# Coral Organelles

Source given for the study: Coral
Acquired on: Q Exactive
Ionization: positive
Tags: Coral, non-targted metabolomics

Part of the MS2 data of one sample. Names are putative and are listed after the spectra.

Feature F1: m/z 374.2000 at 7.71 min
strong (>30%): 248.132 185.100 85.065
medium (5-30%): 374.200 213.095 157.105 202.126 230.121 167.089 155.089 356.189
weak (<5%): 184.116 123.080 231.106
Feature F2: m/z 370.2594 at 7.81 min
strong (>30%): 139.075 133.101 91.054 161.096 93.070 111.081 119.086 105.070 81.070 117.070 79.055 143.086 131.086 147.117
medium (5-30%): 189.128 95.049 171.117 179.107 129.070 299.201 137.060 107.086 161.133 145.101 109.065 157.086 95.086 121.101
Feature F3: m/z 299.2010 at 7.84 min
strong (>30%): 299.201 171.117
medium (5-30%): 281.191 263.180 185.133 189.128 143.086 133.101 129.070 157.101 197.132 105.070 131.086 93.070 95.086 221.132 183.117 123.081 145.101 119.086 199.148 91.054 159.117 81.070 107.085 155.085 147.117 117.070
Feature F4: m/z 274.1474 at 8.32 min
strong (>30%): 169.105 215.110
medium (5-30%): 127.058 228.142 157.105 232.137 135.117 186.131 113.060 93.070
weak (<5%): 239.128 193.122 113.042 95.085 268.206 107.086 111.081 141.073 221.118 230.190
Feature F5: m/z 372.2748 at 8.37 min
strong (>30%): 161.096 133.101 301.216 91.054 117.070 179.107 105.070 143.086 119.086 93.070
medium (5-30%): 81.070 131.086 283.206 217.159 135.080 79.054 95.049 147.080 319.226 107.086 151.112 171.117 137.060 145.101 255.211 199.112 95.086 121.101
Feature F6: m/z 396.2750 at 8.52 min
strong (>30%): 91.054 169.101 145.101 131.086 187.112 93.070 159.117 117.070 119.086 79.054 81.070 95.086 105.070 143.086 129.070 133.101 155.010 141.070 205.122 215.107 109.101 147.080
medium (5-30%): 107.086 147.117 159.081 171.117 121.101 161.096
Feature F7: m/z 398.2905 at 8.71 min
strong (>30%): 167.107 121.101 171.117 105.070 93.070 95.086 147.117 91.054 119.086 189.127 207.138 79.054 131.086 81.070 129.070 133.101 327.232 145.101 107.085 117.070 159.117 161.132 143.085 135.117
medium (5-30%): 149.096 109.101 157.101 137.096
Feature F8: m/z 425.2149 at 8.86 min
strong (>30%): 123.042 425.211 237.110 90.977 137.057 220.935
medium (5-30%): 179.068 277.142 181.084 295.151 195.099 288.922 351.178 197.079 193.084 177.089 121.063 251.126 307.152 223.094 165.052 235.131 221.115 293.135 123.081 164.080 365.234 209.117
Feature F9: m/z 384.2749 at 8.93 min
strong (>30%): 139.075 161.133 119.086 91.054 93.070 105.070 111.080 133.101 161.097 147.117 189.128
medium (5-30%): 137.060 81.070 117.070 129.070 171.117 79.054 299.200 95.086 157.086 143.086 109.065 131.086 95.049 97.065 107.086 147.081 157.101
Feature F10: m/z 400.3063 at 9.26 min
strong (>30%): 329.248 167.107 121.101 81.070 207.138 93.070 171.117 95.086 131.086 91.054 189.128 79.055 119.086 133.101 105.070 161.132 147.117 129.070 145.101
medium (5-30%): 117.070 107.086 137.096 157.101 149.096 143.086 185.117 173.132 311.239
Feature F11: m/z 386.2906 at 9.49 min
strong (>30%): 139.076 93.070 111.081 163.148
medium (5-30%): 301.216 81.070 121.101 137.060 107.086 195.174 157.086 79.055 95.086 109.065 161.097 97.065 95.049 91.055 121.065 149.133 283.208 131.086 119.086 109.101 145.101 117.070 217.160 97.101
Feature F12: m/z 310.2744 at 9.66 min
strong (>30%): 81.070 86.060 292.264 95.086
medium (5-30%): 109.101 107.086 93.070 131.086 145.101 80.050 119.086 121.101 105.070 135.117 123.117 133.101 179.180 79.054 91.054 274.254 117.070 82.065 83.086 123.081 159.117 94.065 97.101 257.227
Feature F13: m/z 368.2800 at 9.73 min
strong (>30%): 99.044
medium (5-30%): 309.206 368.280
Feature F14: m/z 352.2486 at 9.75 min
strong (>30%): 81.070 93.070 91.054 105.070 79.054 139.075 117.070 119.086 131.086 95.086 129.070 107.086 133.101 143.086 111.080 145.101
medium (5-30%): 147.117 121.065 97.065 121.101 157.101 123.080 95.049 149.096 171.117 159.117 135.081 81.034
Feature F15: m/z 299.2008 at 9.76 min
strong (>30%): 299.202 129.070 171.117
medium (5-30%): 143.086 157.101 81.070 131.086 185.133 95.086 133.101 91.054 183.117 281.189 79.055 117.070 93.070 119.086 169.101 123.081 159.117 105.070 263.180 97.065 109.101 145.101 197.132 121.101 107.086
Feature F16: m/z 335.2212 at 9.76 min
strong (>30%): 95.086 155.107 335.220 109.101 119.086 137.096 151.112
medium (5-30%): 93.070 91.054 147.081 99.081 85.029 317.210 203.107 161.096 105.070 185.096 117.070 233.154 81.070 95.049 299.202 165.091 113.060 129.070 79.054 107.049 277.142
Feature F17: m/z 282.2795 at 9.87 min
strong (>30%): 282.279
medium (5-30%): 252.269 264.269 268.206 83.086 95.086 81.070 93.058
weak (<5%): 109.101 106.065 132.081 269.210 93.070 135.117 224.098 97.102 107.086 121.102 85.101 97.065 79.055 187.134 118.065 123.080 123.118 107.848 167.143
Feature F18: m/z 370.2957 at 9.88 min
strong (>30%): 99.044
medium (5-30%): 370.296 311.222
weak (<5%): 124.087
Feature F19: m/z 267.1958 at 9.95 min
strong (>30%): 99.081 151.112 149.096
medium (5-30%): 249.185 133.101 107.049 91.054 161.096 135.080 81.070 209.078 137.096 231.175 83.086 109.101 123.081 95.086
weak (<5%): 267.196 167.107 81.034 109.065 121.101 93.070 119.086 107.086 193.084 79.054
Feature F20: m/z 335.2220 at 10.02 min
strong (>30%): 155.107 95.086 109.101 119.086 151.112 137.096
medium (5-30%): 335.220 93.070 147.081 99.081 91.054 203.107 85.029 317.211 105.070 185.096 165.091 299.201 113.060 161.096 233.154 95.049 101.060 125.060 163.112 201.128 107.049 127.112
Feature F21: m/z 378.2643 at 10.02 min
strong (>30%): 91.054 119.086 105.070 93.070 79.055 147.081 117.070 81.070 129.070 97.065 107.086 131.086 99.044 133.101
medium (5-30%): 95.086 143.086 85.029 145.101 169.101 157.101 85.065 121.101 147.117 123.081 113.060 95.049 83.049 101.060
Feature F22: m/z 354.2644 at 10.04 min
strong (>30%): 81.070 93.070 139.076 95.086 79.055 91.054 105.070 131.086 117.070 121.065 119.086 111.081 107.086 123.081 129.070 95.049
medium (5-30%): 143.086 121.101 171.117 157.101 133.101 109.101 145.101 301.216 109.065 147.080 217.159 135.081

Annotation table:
F1 (374.2000): C18H32NO5S+; most likely C18H31NO5S as [M+H]+. No structure assigned.
Assigned peaks: 85.065 C5H9O+ | 155.089 C9H15S+ | 157.105 C9H17S+ | 167.089 C10H15S+ | 184.116 C10H18NS+ | 185.100 C10H17OS+ | 202.126 C10H20NOS+ | 213.095 C11H17O2S+ | 230.121 C11H20NO2S+ | 248.132 C11H22NO3S+ | 356.189 C18H30NO4S+ | 374.200 C18H32NO5S+ (precursor)
F2 (370.2594): The ion is C20H36NO5+.
Assigned peaks: 79.055 C6H7+ | 81.070 C6H9+ | 91.054 C7H7+ | 93.070 C7H9+ | 95.049 C6H7O+ | 95.086 C7H11+ | 105.070 C8H9+ | 107.086 C8H11+ | 109.065 C7H9O+ | 111.081 C7H11O+ | 117.070 C9H9+ | 119.086 C9H11+ | 121.101 C9H13+ | 129.070 C10H9+ | 131.086 C10H11+ | 133.101 C10H13+ | 137.060 C8H9O2+ | 139.075 C8H11O2+ | 143.086 C11H11+ | 145.101 C11H13+ | 147.117 C11H15+ | 157.086 C8H13O3+ | 161.096 C11H13O+ | 161.133 C12H17+ | 171.117 C13H15+ | 179.107 C11H15O2+ | 189.128 C13H17O+ | 299.201 C20H27O2+
F3 (299.2010): The ion is C20H27O2+. (p = 1.00).
Assigned peaks: 81.070 C6H9+ | 91.054 C7H7+ | 93.070 C7H9+ | 95.086 C7H11+ | 105.070 C8H9+ | 107.085 C8H11+ | 117.070 C9H9+ | 119.086 C9H11+ | 123.081 C8H11O+ | 129.070 C10H9+ | 131.086 C10H11+ | 133.101 C10H13+ | 143.086 C11H11+ | 145.101 C11H13+ | 147.117 C11H15+ | 155.085 C12H11+ | 157.101 C12H13+ | 159.117 C12H15+ | 171.117 C13H15+ | 183.117 C14H15+ | 185.133 C14H17+ | 189.128 C13H17O+ | 197.132 C15H17+ | 199.148 C15H19+ | 221.132 C17H17+ | 263.180 C20H23+ | 281.191 C20H25O+ | 299.201 C20H27O2+ (precursor)
F4 (274.1474): C13H24NO3S+; most likely C13H23NO3S as [M+H]+. No structure assigned. (p = 0.95).
Assigned peaks: 93.070 C7H9+ | 113.060 C6H9O2+ | 127.058 C7H11S+ | 135.117 C10H15+ | 157.105 C9H17S+ | 169.105 C10H17S+ | 186.131 C10H20NS+ | 193.122 C12H17O2+ | 215.110 C11H19O2S+ | 228.142 C12H22NOS+ | 232.137 C11H22NO2S+
F5 (372.2748): C20H38NO5+; most likely C20H34O5 as [M+NH4]+. No structure assigned. (p = 0.92).
Assigned peaks: 79.054 C6H7+ | 81.070 C6H9+ | 91.054 C7H7+ | 93.070 C7H9+ | 95.049 C6H7O+ | 95.086 C7H11+ | 105.070 C8H9+ | 107.086 C8H11+ | 117.070 C9H9+ | 119.086 C9H11+ | 121.101 C9H13+ | 131.086 C10H11+ | 133.101 C10H13+ | 135.080 C9H11O+ | 137.060 C8H9O2+ | 143.086 C11H11+ | 145.101 C11H13+ | 147.080 C10H11O+ | 151.112 C10H15O+ | 161.096 C11H13O+ | 171.117 C13H15+ | 179.107 C11H15O2+ | 199.112 C14H15O+ | 255.211 C19H27+ | 283.206 C20H27O+ | 301.216 C20H29O2+ | 319.226 C20H31O3+
Possible structures for C20H34O5 [M+NH4]+ (probability): 13,14-dihydro-15-keto-PGF2alpha (LMFA03010027), CCCCCC(=O)CCC1C(O)CC(O)C1CC=CCCCC(=O)O: 35% | something else: 65%
F6 (396.2750): The ion is C22H38NO5+.
Assigned peaks: 79.054 C6H7+ | 81.070 C6H9+ | 91.054 C7H7+ | 93.070 C7H9+ | 95.086 C7H11+ | 105.070 C8H9+ | 107.086 C8H11+ | 109.101 C8H13+ | 117.070 C9H9+ | 119.086 C9H11+ | 121.101 C9H13+ | 129.070 C10H9+ | 131.086 C10H11+ | 133.101 C10H13+ | 141.070 C11H9+ | 143.086 C11H11+ | 145.101 C11H13+ | 147.080 C10H11O+ | 147.117 C11H15+ | 159.081 C11H11O+ | 159.117 C12H15+ | 161.096 C11H13O+ | 169.101 C13H13+ | 171.117 C13H15+ | 187.112 C13H15O+ | 205.122 C13H17O2+ | 215.107 C14H15O2+
F7 (398.2905): C22H40NO5+; most likely C22H36O5 as [M+NH4]+. No structure assigned. (p = 0.96).
Assigned peaks: 79.054 C6H7+ | 81.070 C6H9+ | 91.054 C7H7+ | 93.070 C7H9+ | 95.086 C7H11+ | 105.070 C8H9+ | 107.085 C8H11+ | 109.101 C8H13+ | 117.070 C9H9+ | 119.086 C9H11+ | 121.101 C9H13+ | 129.070 C10H9+ | 131.086 C10H11+ | 133.101 C10H13+ | 135.117 C10H15+ | 137.096 C9H13O+ | 143.085 C11H11+ | 145.101 C11H13+ | 147.117 C11H15+ | 149.096 C10H13O+ | 157.101 C12H13+ | 159.117 C12H15+ | 161.132 C12H17+ | 167.107 C10H15O2+ | 171.117 C13H15+ | 189.127 C13H17O+ | 207.138 C13H19O2+ | 327.232 C22H31O2+
F8 (425.2149): Not annotated.
F9 (384.2749): The ion is C21H38NO5+. (p = 0.99).
Assigned peaks: 79.054 C6H7+ | 81.070 C6H9+ | 91.054 C7H7+ | 93.070 C7H9+ | 95.049 C6H7O+ | 95.086 C7H11+ | 97.065 C6H9O+ | 105.070 C8H9+ | 107.086 C8H11+ | 109.065 C7H9O+ | 111.080 C7H11O+ | 117.070 C9H9+ | 119.086 C9H11+ | 129.070 C10H9+ | 131.086 C10H11+ | 133.101 C10H13+ | 137.060 C8H9O2+ | 139.075 C8H11O2+ | 143.086 C11H11+ | 147.081 C10H11O+ | 147.117 C11H15+ | 157.086 C8H13O3+ | 157.101 C12H13+ | 161.097 C11H13O+ | 161.133 C12H17+ | 171.117 C13H15+ | 189.128 C13H17O+ | 299.200 C20H27O2+
F10 (400.3063): The ion is C22H42NO5+.
Assigned peaks: 79.055 C6H7+ | 81.070 C6H9+ | 91.054 C7H7+ | 93.070 C7H9+ | 95.086 C7H11+ | 105.070 C8H9+ | 107.086 C8H11+ | 117.070 C9H9+ | 119.086 C9H11+ | 121.101 C9H13+ | 129.070 C10H9+ | 131.086 C10H11+ | 133.101 C10H13+ | 137.096 C9H13O+ | 143.086 C11H11+ | 145.101 C11H13+ | 147.117 C11H15+ | 149.096 C10H13O+ | 157.101 C12H13+ | 161.132 C12H17+ | 167.107 C10H15O2+ | 171.117 C13H15+ | 173.132 C13H17+ | 185.117 C10H17O3+ | 189.128 C13H17O+ | 207.138 C13H19O2+ | 329.248 C22H33O2+
F11 (386.2906): The ion is C21H40NO5+.
Assigned peaks: 79.055 C6H7+ | 81.070 C6H9+ | 91.055 C7H7+ | 93.070 C7H9+ | 95.049 C6H7O+ | 95.086 C7H11+ | 97.065 C6H9O+ | 97.101 C7H13+ | 107.086 C8H11+ | 109.065 C7H9O+ | 109.101 C8H13+ | 111.081 C7H11O+ | 117.070 C9H9+ | 119.086 C9H11+ | 121.065 C8H9O+ | 121.101 C9H13+ | 131.086 C10H11+ | 137.060 C8H9O2+ | 139.076 C8H11O2+ | 145.101 C11H13+ | 149.133 C11H17+ | 157.086 C8H13O3+ | 161.097 C11H13O+ | 163.148 C12H19+ | 195.174 C13H23O+ | 301.216 C20H29O2+
F12 (310.2744): The ion is C19H36NO2+.
Assigned peaks: 79.054 C6H7+ | 80.050 C5H6N+ | 81.070 C6H9+ | 82.065 C5H8N+ | 83.086 C6H11+ | 86.060 C4H8NO+ | 91.054 C7H7+ | 93.070 C7H9+ | 94.065 C6H8N+ | 95.086 C7H11+ | 97.101 C7H13+ | 105.070 C8H9+ | 107.086 C8H11+ | 109.101 C8H13+ | 117.070 C9H9+ | 119.086 C9H11+ | 121.101 C9H13+ | 123.081 C8H11O+ | 123.117 C9H15+ | 131.086 C10H11+ | 133.101 C10H13+ | 135.117 C10H15+ | 145.101 C11H13+ | 159.117 C12H15+ | 179.180 C13H23+ | 257.227 C19H29+ | 274.254 C19H32N+ | 292.264 C19H34NO+
F13 (368.2800): The ion is C21H38NO4+.
Assigned peaks: 99.044 C5H7O2+ | 309.206 C18H29O4+ | 368.280 C21H38NO4+ (precursor)
F14 (352.2486): C20H34NO4+; most likely C20H30O4 as [M+NH4]+. No structure assigned. (p = 0.98).
Assigned peaks: 79.054 C6H7+ | 81.034 C5H5O+ | 81.070 C6H9+ | 91.054 C7H7+ | 93.070 C7H9+ | 95.049 C6H7O+ | 95.086 C7H11+ | 97.065 C6H9O+ | 105.070 C8H9+ | 107.086 C8H11+ | 111.080 C7H11O+ | 117.070 C9H9+ | 119.086 C9H11+ | 121.065 C8H9O+ | 121.101 C9H13+ | 123.080 C8H11O+ | 129.070 C10H9+ | 131.086 C10H11+ | 133.101 C10H13+ | 135.081 C9H11O+ | 139.075 C8H11O2+ | 143.086 C11H11+ | 145.101 C11H13+ | 147.117 C11H15+ | 149.096 C10H13O+ | 157.101 C12H13+ | 159.117 C12H15+ | 171.117 C13H15+
F15 (299.2008): The ion is C20H27O2+. (p = 1.00).
Assigned peaks: 79.055 C6H7+ | 81.070 C6H9+ | 91.054 C7H7+ | 93.070 C7H9+ | 95.086 C7H11+ | 97.065 C6H9O+ | 105.070 C8H9+ | 107.086 C8H11+ | 109.101 C8H13+ | 117.070 C9H9+ | 119.086 C9H11+ | 121.101 C9H13+ | 123.081 C8H11O+ | 129.070 C10H9+ | 131.086 C10H11+ | 133.101 C10H13+ | 143.086 C11H11+ | 145.101 C11H13+ | 157.101 C12H13+ | 159.117 C12H15+ | 169.101 C13H13+ | 171.117 C13H15+ | 183.117 C14H15+ | 185.133 C14H17+ | 197.132 C15H17+ | 263.180 C20H23+ | 281.189 C20H25O+ | 299.202 C20H27O2+ (precursor)
F16 (335.2212): Unassigned.
F17 (282.2795): The ion is C18H36NO+. (p = 1.00).
Assigned peaks: 79.055 C6H7+ | 81.070 C6H9+ | 83.086 C6H11+ | 85.101 C6H13+ | 93.070 C7H9+ | 95.086 C7H11+ | 97.065 C6H9O+ | 97.102 C7H13+ | 107.086 C8H11+ | 109.101 C8H13+ | 121.102 C9H13+ | 123.080 C8H11O+ | 123.118 C9H15+ | 135.117 C10H15+ | 167.143 C11H19O+ | 252.269 C17H34N+ | 264.269 C18H34N+ | 282.279 C18H36NO+ (precursor)
F18 (370.2957): C21H40NO4+; most likely C21H40NO4 as [M]+. No structure assigned. (p = 0.91).
Assigned peaks: 99.044 C5H7O2+ | 311.222 C18H31O4+ | 370.296 C21H40NO4+ (precursor)
Possible structures for C21H40NO4 [M]+ (probability): CCCC=CCCCCCCCC(=O)OC(CC[N+](C)(C)C)CC(=O)O (in silico): 14% | something else: 86%
F19 (267.1958): The ion is C16H27O3+. (p = 0.99).
Assigned peaks: 81.070 C6H9+ | 83.086 C6H11+ | 91.054 C7H7+ | 95.086 C7H11+ | 99.081 C6H11O+ | 107.049 C7H7O+ | 109.101 C8H13+ | 123.081 C8H11O+ | 133.101 C10H13+ | 135.080 C9H11O+ | 137.096 C9H13O+ | 149.096 C10H13O+ | 151.112 C10H15O+ | 167.107 C10H15O2+ | 231.175 C16H23O+ | 249.185 C16H25O2+ | 267.196 C16H27O3+ (precursor)
F20 (335.2220): The ion is C20H31O4+.
Assigned peaks: 85.029 C4H5O2+ | 91.054 C7H7+ | 93.070 C7H9+ | 95.049 C6H7O+ | 95.086 C7H11+ | 99.081 C6H11O+ | 101.060 C5H9O2+ | 105.070 C8H9+ | 107.049 C7H7O+ | 109.101 C8H13+ | 113.060 C6H9O2+ | 119.086 C9H11+ | 125.060 C7H9O2+ | 127.112 C8H15O+ | 137.096 C9H13O+ | 147.081 C10H11O+ | 151.112 C10H15O+ | 155.107 C9H15O2+ | 161.096 C11H13O+ | 163.112 C11H15O+ | 165.091 C10H13O2+ | 201.128 C14H17O+ | 203.107 C13H15O2+ | 233.154 C15H21O2+ | 299.201 C20H27O2+ | 317.211 C20H29O3+ | 335.220 C20H31O4+ (precursor)
F21 (378.2643): The ion is C22H36NO4+. (p = 1.00).
Assigned peaks: 79.055 C6H7+ | 81.070 C6H9+ | 83.049 C5H7O+ | 85.029 C4H5O2+ | 85.065 C5H9O+ | 91.054 C7H7+ | 93.070 C7H9+ | 95.049 C6H7O+ | 95.086 C7H11+ | 97.065 C6H9O+ | 99.044 C5H7O2+ | 101.060 C5H9O2+ | 105.070 C8H9+ | 107.086 C8H11+ | 113.060 C6H9O2+ | 117.070 C9H9+ | 119.086 C9H11+ | 121.101 C9H13+ | 123.081 C8H11O+ | 129.070 C10H9+ | 131.086 C10H11+ | 133.101 C10H13+ | 143.086 C11H11+ | 145.101 C11H13+ | 147.081 C10H11O+ | 147.117 C11H15+ | 157.101 C12H13+ | 169.101 C13H13+
F22 (354.2644): The ion is C20H36NO4+. (p = 1.00).
Assigned peaks: 79.055 C6H7+ | 81.070 C6H9+ | 91.054 C7H7+ | 93.070 C7H9+ | 95.049 C6H7O+ | 95.086 C7H11+ | 105.070 C8H9+ | 107.086 C8H11+ | 109.065 C7H9O+ | 109.101 C8H13+ | 111.081 C7H11O+ | 117.070 C9H9+ | 119.086 C9H11+ | 121.065 C8H9O+ | 121.101 C9H13+ | 123.081 C8H11O+ | 129.070 C10H9+ | 131.086 C10H11+ | 133.101 C10H13+ | 135.081 C9H11O+ | 139.076 C8H11O2+ | 143.086 C11H11+ | 145.101 C11H13+ | 147.080 C10H11O+ | 157.101 C12H13+ | 171.117 C13H15+ | 301.216 C20H29O2+
